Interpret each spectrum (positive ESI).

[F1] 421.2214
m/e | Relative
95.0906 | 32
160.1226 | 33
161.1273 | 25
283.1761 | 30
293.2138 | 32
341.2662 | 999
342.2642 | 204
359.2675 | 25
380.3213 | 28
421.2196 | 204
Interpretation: C18H38NaO7S+; most likely C18H38O7S as [M+Na]+. No structure assigned. Class: Organic sulfuric acids and derivatives. RT = 5.9 min.
Structure candidates for C18H38O7S [M+Na]+, most likely first: 46% 2-[2-(2-dodecoxyethoxy)ethoxy]ethyl hydrogen sulfate, CCCCCCCCCCCCOCCOCCOCCOS(=O)(=O)O; 54% something else

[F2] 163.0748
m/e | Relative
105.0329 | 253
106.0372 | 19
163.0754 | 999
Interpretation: Composition C10H11O2+; not identified further. Possibly formed in the source. RT = 6.0 min

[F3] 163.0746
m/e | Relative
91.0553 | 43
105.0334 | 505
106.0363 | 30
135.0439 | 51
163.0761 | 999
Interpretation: Assigned ions: 135.0439 C8H7O2+, 105.0334 C7H5O+, 91.0553 C7H7+. Composition C10H11O2+; not identified further. Possibly formed in the source. RT = 6.0 min

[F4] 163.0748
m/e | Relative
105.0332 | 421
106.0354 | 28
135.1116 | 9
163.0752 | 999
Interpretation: Composition C10H11O2+; not identified further. Possibly formed in the source. RT = 6.1 min

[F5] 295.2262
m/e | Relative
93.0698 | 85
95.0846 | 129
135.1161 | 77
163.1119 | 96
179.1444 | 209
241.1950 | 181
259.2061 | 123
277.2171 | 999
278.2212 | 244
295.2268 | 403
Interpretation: Main product ions: 277.2171 C18H29O2+, 241.1950 C18H25+, 95.0846 C7H11+. C18H31O3+; most likely C18H30O3 as [M+H]+. No structure assigned. RT = 6.1 min

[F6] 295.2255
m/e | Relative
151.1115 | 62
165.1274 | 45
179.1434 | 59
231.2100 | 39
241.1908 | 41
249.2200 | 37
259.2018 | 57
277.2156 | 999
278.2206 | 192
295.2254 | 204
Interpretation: Peaks explained: 277.2156 C18H29O2+, 179.1434 C12H19O+, 165.1274 C11H17O+, 151.1115 C10H15O+. C18H31O3+; most likely C18H30O3 as [M+H]+. No structure assigned. RT = 6.1 min

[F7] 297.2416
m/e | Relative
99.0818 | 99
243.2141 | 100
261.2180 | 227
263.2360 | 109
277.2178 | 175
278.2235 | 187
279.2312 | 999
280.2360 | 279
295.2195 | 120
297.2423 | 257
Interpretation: Composition C18H33O3+; not identified further. RT = 6.3 min

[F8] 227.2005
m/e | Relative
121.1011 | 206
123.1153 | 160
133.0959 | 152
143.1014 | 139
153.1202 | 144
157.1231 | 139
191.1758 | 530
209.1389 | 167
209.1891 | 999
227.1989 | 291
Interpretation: Main product ions: 209.1891 C14H25O+, 121.1011 C9H13+. C14H27O2+; most likely C14H26O2 as [M+H]+. No structure assigned. RT = 6.4 min.
Structure candidates for C14H26O2 [M+H]+, most likely first: 27% 10-pentyloxecan-2-one, CCCCCC1CCCCCCCC(=O)O1; 10% 5-butyl-3-hexyloxolan-2-one, CCCCCCC1CC(CCCC)OC1=O; 8% 5-[(3R,6S)-3,6-dimethyloctyl]oxolan-2-one, CCC(C)CCC(C)CCC1CCC(=O)O1; 55% something else

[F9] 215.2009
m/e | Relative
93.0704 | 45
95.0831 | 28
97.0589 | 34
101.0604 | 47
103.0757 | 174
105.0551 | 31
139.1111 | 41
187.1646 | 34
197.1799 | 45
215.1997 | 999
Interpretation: Fragment formulas: 103.0757 C5H11O2+, 101.0604 C5H9O2+, 93.0704 C7H9+. C13H27O2+; most likely C13H26O2 as [M+H]+. No structure assigned. RT = 6.7 min.
Structure candidates for C13H26O2 [M+H]+, most likely first: 43% Ethyl undecanoate, CCCCCCCCCCC(=O)OCC; 6% Octyl isovalerate, CCCCCCCCOC(=O)CC(C)C; 5% 6-methylheptyl 3-methylbutanoate, CC(C)CCCCCOC(=O)CC(C)C; 4% Octyl 2-methylbutyrate, CCCCCCCCOC(=O)C(C)CC; 42% something else

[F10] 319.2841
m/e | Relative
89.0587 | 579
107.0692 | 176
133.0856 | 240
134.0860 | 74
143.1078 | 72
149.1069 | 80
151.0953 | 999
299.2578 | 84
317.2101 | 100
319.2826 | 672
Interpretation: Fragment formulas: 151.0953 C6H15O4+, 107.0692 C4H11O3+. C18H39O4+; most likely C18H38O4 as [M+H]+. No structure assigned. Class: Organooxygen compounds. RT = 6.7 min.
Structure candidates for C18H38O4 [M+H]+, most likely first: 30% Triethylene Glycol Monododecyl Ether, CCCCCCCCCCCCOCCOCCOCCO; 70% something else

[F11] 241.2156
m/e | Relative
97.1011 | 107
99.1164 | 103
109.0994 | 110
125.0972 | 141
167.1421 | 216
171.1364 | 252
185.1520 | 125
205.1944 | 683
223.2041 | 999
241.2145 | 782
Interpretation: Assigned ions: 223.2041 C15H27O+, 205.1944 C15H25+. C15H29O2+; most likely C15H28O2 as [M+H]+. No structure assigned. RT = 6.8 min

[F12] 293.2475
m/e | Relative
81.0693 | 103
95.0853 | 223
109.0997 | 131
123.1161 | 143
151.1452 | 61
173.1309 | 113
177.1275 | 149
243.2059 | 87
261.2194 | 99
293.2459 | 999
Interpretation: Assigned ions: 177.1275 C12H17O+, 95.0853 C7H11+. Composition C19H33O2+; not identified further. RT = 6.8 min

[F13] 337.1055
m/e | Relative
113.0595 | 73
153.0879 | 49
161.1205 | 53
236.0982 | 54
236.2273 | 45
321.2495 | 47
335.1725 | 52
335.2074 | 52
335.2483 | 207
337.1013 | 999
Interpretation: Unknown. RT = 7.1 min

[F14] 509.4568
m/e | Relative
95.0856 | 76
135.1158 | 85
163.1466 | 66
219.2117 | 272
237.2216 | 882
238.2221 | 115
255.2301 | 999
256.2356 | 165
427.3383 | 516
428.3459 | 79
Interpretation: Main product ions: 255.2301 C16H31O2+, 237.2216 C16H29O+, 219.2117 C16H27+, 135.1158 C10H15+. Composition C32H61O4+; not identified further. RT = 7.2 min

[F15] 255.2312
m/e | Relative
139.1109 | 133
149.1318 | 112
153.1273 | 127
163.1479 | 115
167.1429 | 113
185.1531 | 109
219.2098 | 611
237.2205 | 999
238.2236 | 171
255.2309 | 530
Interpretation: Fragment formulas: 237.2205 C16H29O+, 219.2098 C16H27+, 185.1531 C11H21O2+, 167.1429 C11H19O+, 153.1273 C10H17O+, 139.1109 C9H15O+. Composition C16H31O2+; not identified further. RT = 7.2 min

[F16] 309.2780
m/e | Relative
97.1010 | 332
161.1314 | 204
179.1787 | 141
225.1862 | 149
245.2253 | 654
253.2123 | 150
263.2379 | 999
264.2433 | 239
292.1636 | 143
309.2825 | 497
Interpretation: Fragment formulas: 263.2379 C18H31O+, 245.2253 C18H29+, 161.1314 C12H17+, 97.1010 C7H13+. Composition C20H37O2+; not identified further. Class: Fatty Acyls. RT = 7.3 min

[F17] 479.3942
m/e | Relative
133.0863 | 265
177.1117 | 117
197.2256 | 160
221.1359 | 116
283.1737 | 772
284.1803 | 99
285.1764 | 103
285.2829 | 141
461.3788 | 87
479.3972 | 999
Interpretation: Main product ions: 283.1737 C12H27O7+, 197.2256 C14H29+. Composition C26H55O7+; not identified further. RT = 7.4 min.
Structure candidates for C26H54O7 [M+H]+, most likely first: 29% 3,6,9,12,15,18-Hexaoxadotriacontan-1-ol, CCCCCCCCCCCCCCOCCOCCOCCOCCOCCOCCO; 8% CCCCCCCCOCCOCCOCCOCCOCCOCCOCCCCCC; 7% CCCCCCCCCCCCCCC(O)COCCOCCOCCOCCOCCO; 6% CCCCCCCOCCOCCOCCOCCOCCOCCOCCCCCCC; 5% CCCCCCCCCCOCCOCCOCCOCCOCCOCCCCCCO; 45% something else

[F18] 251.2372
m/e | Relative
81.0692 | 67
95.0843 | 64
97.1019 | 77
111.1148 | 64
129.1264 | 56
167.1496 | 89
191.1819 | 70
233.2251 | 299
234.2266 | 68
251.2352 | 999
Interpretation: Composition C17H31O+; not identified further. RT = 7.5 min

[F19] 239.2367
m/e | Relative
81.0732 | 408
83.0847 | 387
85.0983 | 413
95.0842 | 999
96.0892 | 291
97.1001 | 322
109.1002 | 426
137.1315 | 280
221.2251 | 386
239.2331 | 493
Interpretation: Main product ions: 221.2251 C16H29+, 109.1002 C8H13+, 95.0842 C7H11+, 83.0847 C6H11+. Composition C16H31O+; not identified further. Class: Fatty Acyls. RT = 7.6 min

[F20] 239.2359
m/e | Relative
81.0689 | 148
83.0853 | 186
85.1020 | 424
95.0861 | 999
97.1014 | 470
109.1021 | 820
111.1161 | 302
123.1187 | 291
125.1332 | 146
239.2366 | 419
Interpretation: Peaks explained: 109.1021 C8H13+, 97.1014 C7H13+, 95.0861 C7H11+. Composition C16H31O+; not identified further. Class: Fatty Acyls. RT = 7.6 min

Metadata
Source: Homo sapiens
Mass spectrometer: maXis
Preparation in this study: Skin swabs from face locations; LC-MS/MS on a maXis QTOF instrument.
Time: day 1, 24 hours after first use
Material: facial skin swab
Treatment: Colgate facial cleanser
Title: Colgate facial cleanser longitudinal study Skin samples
Tags: Facial cleanser, skin, temporal
